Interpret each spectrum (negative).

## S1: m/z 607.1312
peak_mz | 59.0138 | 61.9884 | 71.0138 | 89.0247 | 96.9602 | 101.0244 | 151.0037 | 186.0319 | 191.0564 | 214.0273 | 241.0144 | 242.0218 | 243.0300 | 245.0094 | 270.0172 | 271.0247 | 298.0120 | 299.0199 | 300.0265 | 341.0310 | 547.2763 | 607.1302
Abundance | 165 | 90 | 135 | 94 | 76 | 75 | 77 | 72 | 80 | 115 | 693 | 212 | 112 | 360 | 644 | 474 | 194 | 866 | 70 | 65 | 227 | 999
Composition C27H27O16-; not identified further. Confidence 0.94. Collision energy 27.5.
Assigned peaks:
59.0138 C2H3O2-
71.0138 C3H3O2-
89.0247 C3H5O3-
101.0244 C4H5O3-
191.0564 C7H11O6-
243.0300 C13H7O5-
341.0310 C17H9O8-
607.1302 C27H27O16- precursor

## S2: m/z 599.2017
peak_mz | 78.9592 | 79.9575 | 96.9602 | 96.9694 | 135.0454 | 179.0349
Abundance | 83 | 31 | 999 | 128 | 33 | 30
No confident match or formula. Collision energy 27.5.

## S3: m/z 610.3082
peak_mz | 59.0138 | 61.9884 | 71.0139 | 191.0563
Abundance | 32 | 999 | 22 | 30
Precursor ion composition C27H48NO14-; no structure assigned. Collision energy 27.5.

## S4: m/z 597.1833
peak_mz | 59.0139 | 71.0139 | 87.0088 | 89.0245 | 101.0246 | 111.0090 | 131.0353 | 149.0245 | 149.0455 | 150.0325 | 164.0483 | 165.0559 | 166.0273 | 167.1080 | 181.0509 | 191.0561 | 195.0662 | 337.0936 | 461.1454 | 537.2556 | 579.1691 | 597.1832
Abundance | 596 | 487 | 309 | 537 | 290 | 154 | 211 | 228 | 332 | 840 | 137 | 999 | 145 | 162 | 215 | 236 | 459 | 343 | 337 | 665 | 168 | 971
Composition C27H33O15-; not identified further. Confidence 0.95. Collision energy 27.5.
Assigned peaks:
59.0139 C2H3O2-
71.0139 C3H3O2-
87.0088 C3H3O3-
89.0245 C3H5O3-
101.0246 C4H5O3-
111.0090 C5H3O3-
131.0353 C5H7O4-
149.0245 C8H5O3-
149.0455 C5H9O5-
150.0325 C8H6O3-•
164.0483 C9H8O3-•
165.0559 C9H9O3-
166.0273 C8H6O4-•
167.1080 C10H15O2-
181.0509 C9H9O4-
191.0561 C7H11O6-
195.0662 C10H11O4-
337.0936 C16H17O8-
461.1454 C23H25O10- (C4H8O5 lost)
597.1832 C27H33O15- precursor

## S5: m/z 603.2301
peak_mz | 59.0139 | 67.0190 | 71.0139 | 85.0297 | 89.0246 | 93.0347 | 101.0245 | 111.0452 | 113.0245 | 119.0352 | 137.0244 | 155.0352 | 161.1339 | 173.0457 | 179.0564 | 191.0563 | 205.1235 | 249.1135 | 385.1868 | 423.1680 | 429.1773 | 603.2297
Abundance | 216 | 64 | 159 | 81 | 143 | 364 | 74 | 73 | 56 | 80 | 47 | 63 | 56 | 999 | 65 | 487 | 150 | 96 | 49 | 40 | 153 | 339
Composition C27H39O15-; not identified further. Confidence 0.99. Collision energy 27.5.
Assigned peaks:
59.0139 C2H3O2-
67.0190 C4H3O-
71.0139 C3H3O2-
85.0297 C4H5O2-
89.0246 C3H5O3-
93.0347 C6H5O-
101.0245 C4H5O3-
111.0452 C6H7O2-
113.0245 C5H5O3-
119.0352 C4H7O4-
137.0244 C7H5O3-
155.0352 C7H7O4-
161.1339 C12H17-
173.0457 C7H9O5-
179.0564 C6H11O6-
191.0563 C7H11O6-
205.1235 C13H17O2-
249.1135 C14H17O4-
385.1868 C19H29O8-
423.1680 C21H27O9- (C6H12O6 lost)
429.1773 C20H29O10- (C7H10O5 lost)
603.2297 C27H39O15- precursor

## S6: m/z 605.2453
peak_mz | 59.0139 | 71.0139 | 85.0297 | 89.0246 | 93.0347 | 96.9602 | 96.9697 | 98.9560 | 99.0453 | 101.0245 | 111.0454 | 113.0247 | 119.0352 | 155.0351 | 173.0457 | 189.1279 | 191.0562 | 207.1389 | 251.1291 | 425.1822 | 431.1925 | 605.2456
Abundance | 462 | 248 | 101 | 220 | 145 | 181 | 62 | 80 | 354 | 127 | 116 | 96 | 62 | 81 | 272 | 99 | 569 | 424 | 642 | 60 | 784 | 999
Ion C27H41O15-, likely [M-H]- of C27H42O15; structure open. Confidence 0.93. Collision energy 27.5.
Assigned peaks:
59.0139 C2H3O2-
71.0139 C3H3O2-
85.0297 C4H5O2-
89.0246 C3H5O3-
93.0347 C6H5O-
99.0453 C5H7O2-
101.0245 C4H5O3-
111.0454 C6H7O2-
113.0247 C5H5O3-
119.0352 C4H7O4-
155.0351 C7H7O4-
173.0457 C7H9O5-
189.1279 C13H17O-
191.0562 C7H11O6-
207.1389 C13H19O2-
251.1291 C14H19O4-
425.1822 C21H29O9- (C6H12O6 lost)
431.1925 C20H31O10- (C7H10O5 lost)
605.2456 C27H41O15- precursor

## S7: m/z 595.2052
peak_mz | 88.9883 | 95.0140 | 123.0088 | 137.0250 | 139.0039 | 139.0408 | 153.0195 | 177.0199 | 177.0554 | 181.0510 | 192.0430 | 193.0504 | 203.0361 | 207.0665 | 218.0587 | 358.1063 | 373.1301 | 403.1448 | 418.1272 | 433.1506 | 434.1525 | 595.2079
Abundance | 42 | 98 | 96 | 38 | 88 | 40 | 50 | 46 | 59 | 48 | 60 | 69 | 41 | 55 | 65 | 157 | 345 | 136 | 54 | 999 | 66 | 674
Ion C28H35O14-, likely [M-H]- of C28H36O14; structure open. Confidence 0.94. Collision energy 27.5.
Assigned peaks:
88.9883 C2HO4-
95.0140 C5H3O2-
139.0408 C7H7O3-
153.0195 C7H5O4-
177.0199 C9H5O4-
177.0554 C10H9O3-
181.0510 C9H9O4-
193.0504 C10H9O4-
203.0361 C11H7O4-
207.0665 C11H11O4-
358.1063 C19H18O7-•
373.1301 C20H21O7-
433.1506 C22H25O9- (C6H10O5 lost)
595.2079 C28H35O14- precursor
Candidates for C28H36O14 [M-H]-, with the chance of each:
0.06 COc1cc(C2OC(OC3OC(CO)C(O)C(O)C3O)C3C(c4cc(OC)c(O)c(OC)c4)OCC23)cc(OC)c1O (in silico)
0.05 COc1cc(C(=O)C2COC(c3cc(OC)c(O)c(OC)c3)C2COC2OC(CO)C(O)C(O)C2O)cc(OC)c1O
0.89 something else

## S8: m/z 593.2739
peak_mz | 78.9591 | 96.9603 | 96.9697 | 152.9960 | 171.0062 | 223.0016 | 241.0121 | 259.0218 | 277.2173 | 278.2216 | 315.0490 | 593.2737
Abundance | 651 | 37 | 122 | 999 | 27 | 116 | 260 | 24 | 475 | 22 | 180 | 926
LPI 18:3, C27H47O12P, [M-H]-; lysophosphatidylinositol by its class-specific fragments. Collision energy 27.5.
Assigned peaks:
78.9591 O3P-
96.9697 H2O4P-
152.9960 C3H6O5P-
223.0016 C6H8O7P-
241.0121 C6H10O8P-
277.2173 C18H29O2-
315.0490 C9H16O10P-
593.2737 C27H46O12P- precursor

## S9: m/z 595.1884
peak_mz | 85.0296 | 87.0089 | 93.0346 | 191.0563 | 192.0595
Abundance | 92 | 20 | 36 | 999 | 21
Ion formula probably C24H35O17-. Confidence 0.54. Collision energy 27.5.
Assigned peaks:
85.0296 C4H5O2-
191.0563 C7H11O6-

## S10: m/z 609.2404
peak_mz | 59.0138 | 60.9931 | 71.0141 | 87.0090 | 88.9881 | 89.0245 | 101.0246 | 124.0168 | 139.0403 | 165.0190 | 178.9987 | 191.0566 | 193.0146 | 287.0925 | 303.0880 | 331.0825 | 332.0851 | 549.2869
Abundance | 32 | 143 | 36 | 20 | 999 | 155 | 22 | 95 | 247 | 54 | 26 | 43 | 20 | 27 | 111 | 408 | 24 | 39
Best formula C25H40O14 as [M+HCOO]-; not identified further. Collision energy 27.5.
Assigned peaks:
60.9931 CHO3-
88.9881 C2HO4-
89.0245 C3H5O3-
139.0403 C7H7O3-
165.0190 C8H5O4-
191.0566 C7H11O6-
303.0880 C16H15O6-
331.0825 C17H15O7-

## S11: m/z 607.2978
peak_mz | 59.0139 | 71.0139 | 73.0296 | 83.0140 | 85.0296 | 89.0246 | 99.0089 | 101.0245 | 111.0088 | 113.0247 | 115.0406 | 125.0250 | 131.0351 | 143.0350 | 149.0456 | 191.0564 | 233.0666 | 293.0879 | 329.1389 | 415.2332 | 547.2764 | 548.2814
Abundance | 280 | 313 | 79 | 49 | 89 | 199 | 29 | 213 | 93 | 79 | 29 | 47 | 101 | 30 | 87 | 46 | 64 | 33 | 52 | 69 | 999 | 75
Composition C28H47O14-; not identified further. Confidence 0.99. Collision energy 27.5.
Assigned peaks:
59.0139 C2H3O2-
71.0139 C3H3O2-
73.0296 C3H5O2-
83.0140 C4H3O2-
85.0296 C4H5O2-
89.0246 C3H5O3-
101.0245 C4H5O3-
111.0088 C5H3O3-
113.0247 C5H5O3-
125.0250 C6H5O3-
131.0351 C5H7O4-
149.0456 C5H9O5-
191.0564 C7H11O6-
233.0666 C9H13O7-
547.2764 C26H43O12- (C2H4O2 lost)

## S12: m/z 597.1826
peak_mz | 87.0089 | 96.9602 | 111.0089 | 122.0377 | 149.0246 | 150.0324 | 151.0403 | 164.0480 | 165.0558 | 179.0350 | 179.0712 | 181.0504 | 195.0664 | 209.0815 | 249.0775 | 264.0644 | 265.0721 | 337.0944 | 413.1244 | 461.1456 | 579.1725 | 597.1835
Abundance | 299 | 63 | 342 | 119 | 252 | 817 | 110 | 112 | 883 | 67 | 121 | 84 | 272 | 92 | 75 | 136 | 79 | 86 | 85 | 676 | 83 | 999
Composition C27H33O15-; not identified further. Confidence 0.95. Collision energy 27.5.
Assigned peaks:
87.0089 C3H3O3-
111.0089 C5H3O3-
122.0377 C7H6O2-•
149.0246 C8H5O3-
150.0324 C8H6O3-•
151.0403 C8H7O3-
164.0480 C9H8O3-•
165.0558 C9H9O3-
179.0350 C9H7O4-
179.0712 C10H11O3-
181.0504 C9H9O4-
195.0664 C10H11O4-
209.0815 C11H13O4-
249.0775 C13H13O5-
264.0644 C13H12O6-•
265.0721 C13H13O6-
337.0944 C16H17O8-
413.1244 C22H21O8- (C5H12O7 lost)
461.1456 C23H25O10- (C4H8O5 lost)
579.1725 C27H31O14- (H2O lost)
597.1835 C27H33O15- precursor

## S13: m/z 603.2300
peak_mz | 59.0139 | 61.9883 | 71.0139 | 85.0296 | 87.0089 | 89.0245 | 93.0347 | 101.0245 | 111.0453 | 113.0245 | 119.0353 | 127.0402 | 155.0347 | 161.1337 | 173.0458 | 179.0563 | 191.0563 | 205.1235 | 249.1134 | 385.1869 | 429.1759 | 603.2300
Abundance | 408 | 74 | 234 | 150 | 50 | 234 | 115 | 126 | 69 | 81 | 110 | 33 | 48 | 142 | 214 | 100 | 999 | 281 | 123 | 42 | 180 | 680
Ion C27H39O15-, likely [M-H]- of C27H40O15; structure open. Confidence 0.97. Collision energy 27.5.
Assigned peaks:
59.0139 C2H3O2-
71.0139 C3H3O2-
85.0296 C4H5O2-
87.0089 C3H3O3-
89.0245 C3H5O3-
93.0347 C6H5O-
101.0245 C4H5O3-
111.0453 C6H7O2-
113.0245 C5H5O3-
119.0353 C4H7O4-
155.0347 C7H7O4-
161.1337 C12H17-
173.0458 C7H9O5-
179.0563 C6H11O6-
191.0563 C7H11O6-
205.1235 C13H17O2-
249.1134 C14H17O4-
385.1869 C19H29O8-
603.2300 C27H39O15- precursor

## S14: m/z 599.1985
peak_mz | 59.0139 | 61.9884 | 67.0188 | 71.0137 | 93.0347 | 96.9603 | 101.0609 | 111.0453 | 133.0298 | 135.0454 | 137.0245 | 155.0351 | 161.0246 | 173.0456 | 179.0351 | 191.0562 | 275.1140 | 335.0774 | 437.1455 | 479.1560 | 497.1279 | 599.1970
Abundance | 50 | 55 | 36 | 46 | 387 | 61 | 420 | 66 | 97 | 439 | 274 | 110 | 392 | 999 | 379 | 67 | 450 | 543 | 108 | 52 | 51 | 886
Ion formula probably C27H35O15-. Confidence 0.87. Collision energy 27.5.
Assigned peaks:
59.0139 C2H3O2-
71.0137 C3H3O2-
93.0347 C6H5O-
101.0609 C5H9O2-
111.0453 C6H7O2-
133.0298 C8H5O2-
135.0454 C8H7O2-
137.0245 C7H5O3-
155.0351 C7H7O4-
161.0246 C9H5O3-
173.0456 C7H9O5-
179.0351 C9H7O4-
191.0562 C7H11O6-
275.1140 C12H19O7-
335.0774 C16H15O8-
437.1455 C21H25O10- (C6H10O5 lost)
479.1560 C23H27O11- (C4H8O4 lost)
599.1970 C27H35O15- precursor

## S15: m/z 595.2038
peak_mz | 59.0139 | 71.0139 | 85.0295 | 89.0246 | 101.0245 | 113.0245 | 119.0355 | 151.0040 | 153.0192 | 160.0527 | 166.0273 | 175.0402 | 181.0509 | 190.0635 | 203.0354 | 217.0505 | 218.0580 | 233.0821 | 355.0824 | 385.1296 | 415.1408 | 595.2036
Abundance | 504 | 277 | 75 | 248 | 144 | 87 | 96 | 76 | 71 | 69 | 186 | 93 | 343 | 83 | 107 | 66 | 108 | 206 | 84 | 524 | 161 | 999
Composition C28H35O14-; not identified further. Likely class: Lignan glycosides. Confidence 1.00. Collision energy 27.5.
Assigned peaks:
59.0139 C2H3O2-
71.0139 C3H3O2-
85.0295 C4H5O2-
89.0246 C3H5O3-
101.0245 C4H5O3-
113.0245 C5H5O3-
119.0355 C4H7O4-
153.0192 C7H5O4-
160.0527 C10H8O2-•
166.0273 C8H6O4-•
175.0402 C10H7O3-
181.0509 C9H9O4-
190.0635 C11H10O3-•
203.0354 C11H7O4-
217.0505 C12H9O4-
218.0580 C12H10O4-•
233.0821 C13H13O4-
355.0824 C19H15O7-
385.1296 C21H21O7-
415.1408 C22H23O8- (C6H12O6 lost)
595.2036 C28H35O14- precursor

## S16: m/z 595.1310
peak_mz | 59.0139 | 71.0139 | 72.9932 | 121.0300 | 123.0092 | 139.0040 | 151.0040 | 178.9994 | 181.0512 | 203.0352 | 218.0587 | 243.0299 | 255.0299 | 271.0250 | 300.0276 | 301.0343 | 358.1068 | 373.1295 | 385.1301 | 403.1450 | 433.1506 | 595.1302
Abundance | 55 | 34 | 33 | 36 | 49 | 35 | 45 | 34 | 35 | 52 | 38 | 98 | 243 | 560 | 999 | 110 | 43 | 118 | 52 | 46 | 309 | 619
Ion C26H27O16-, likely [M-H]- of C26H28O16; structure open. Likely class: Flavonoids. Confidence 0.94. Collision energy 27.5.
Assigned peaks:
59.0139 C2H3O2-
203.0352 C11H7O4-
243.0299 C13H7O5-
300.0276 C15H8O7-•
373.1295 C20H21O7-
385.1301 C21H21O7-
433.1506 C22H25O9- (C4H2O7 lost)
595.1302 C26H27O16- precursor
Candidates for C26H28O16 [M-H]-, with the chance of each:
0.20 Quercetin 3-sambubioside, O=c1c(OC2OC(CO)C(O)C(O)C2OC2OCC(O)C(O)C2O)c(-c2ccc(O)c(O)c2)oc2cc(O)cc(O)c12
0.10 O=c1c(OC2OC(CO)C(O)C(O)C2OC2OC(CO)C(O)C2O)c(-c2ccc(O)c(O)c2)oc2cc(O)cc(O)c12
0.04 O=c1c(OC2OC(CO)C(O)C2OC2OC(CO)C(O)C(O)C2O)c(-c2ccc(O)c(O)c2)oc2cc(O)cc(O)c12
0.66 something else

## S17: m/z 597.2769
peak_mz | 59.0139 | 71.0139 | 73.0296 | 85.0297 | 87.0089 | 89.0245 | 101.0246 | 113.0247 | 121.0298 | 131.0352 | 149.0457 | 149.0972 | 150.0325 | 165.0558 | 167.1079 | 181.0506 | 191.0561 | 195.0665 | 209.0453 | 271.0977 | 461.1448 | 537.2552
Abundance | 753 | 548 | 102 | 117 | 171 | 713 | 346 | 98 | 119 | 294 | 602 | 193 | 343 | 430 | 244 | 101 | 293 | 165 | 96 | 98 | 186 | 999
Ion C26H45O15-, likely [M+CH3COO]- of C24H42O13; structure open. Confidence 0.93. Collision energy 27.5.
Assigned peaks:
59.0139 C2H3O2-
71.0139 C3H3O2-
73.0296 C3H5O2-
85.0297 C4H5O2-
87.0089 C3H3O3-
89.0245 C3H5O3-
101.0246 C4H5O3-
113.0247 C5H5O3-
121.0298 C7H5O2-
131.0352 C5H7O4-
149.0457 C5H9O5-
149.0972 C10H13O-
150.0325 C8H6O3-•
165.0558 C9H9O3-
167.1079 C10H15O2-
181.0506 C9H9O4-
191.0561 C7H11O6-
195.0665 C10H11O4-
209.0453 C10H9O5-
271.0977 C16H15O4-
537.2552 C24H41O13- (C2H4O2 lost)

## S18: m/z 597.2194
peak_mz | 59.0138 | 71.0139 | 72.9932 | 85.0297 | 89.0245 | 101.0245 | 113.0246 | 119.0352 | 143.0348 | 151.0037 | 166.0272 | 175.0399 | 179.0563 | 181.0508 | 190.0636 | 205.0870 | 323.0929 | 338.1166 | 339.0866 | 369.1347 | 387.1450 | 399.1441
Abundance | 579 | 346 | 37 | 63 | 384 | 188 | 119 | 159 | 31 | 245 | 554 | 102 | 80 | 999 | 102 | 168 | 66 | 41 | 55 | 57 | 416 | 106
Composition C28H37O14-; not identified further. Confidence 1.00. Collision energy 27.5.
Assigned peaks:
59.0138 C2H3O2-
71.0139 C3H3O2-
85.0297 C4H5O2-
89.0245 C3H5O3-
101.0245 C4H5O3-
113.0246 C5H5O3-
119.0352 C4H7O4-
166.0272 C8H6O4-•
175.0399 C10H7O3-
179.0563 C6H11O6-
181.0508 C9H9O4-
190.0636 C11H10O3-•
205.0870 C12H13O3-
323.0929 C19H15O5-
369.1347 C21H21O6-
387.1450 C21H23O7-

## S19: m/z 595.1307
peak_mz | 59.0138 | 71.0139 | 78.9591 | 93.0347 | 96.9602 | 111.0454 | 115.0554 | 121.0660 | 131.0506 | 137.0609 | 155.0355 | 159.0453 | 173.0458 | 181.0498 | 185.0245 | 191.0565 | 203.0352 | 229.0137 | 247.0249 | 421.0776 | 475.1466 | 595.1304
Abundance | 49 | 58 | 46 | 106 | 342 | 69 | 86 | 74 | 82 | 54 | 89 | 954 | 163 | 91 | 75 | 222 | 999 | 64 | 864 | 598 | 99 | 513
Ion C26H27O16-, likely [M-H]- of C26H28O16; structure open. Confidence 0.97. Collision energy 27.5.
Assigned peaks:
59.0138 C2H3O2-
71.0139 C3H3O2-
93.0347 C6H5O-
111.0454 C6H7O2-
115.0554 C9H7-
121.0660 C8H9O-
131.0506 C9H7O-
137.0609 C8H9O2-
155.0355 C7H7O4-
159.0453 C10H7O2-
173.0458 C7H9O5-
191.0565 C7H11O6-
203.0352 C11H7O4-
247.0249 C12H7O6-
421.0776 C19H17O11- (C7H10O5 lost)
595.1304 C26H27O16- precursor

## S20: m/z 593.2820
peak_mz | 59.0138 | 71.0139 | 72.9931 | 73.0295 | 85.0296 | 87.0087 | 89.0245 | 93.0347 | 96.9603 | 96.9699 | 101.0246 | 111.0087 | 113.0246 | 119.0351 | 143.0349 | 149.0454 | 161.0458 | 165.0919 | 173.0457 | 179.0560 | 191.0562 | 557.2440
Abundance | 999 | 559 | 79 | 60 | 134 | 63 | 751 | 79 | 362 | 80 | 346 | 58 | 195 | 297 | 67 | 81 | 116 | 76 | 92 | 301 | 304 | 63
Composition C27H45O14-; not identified further. Confidence 0.95. Collision energy 27.5.
Assigned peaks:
59.0138 C2H3O2-
71.0139 C3H3O2-
72.9931 C2HO3-
73.0295 C3H5O2-
85.0296 C4H5O2-
87.0087 C3H3O3-
89.0245 C3H5O3-
93.0347 C6H5O-
101.0246 C4H5O3-
111.0087 C5H3O3-
113.0246 C5H5O3-
119.0351 C4H7O4-
143.0349 C6H7O4-
149.0454 C5H9O5-
161.0458 C6H9O5-
165.0919 C10H13O2-
173.0457 C7H9O5-
179.0560 C6H11O6-
191.0562 C7H11O6-

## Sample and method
Source given for the study: Ilex latifolia
Mass spectrometer: Q Exactive
Dataset: Reference metabolome of Ilex latifolia, several tissues, redundant spectra removed
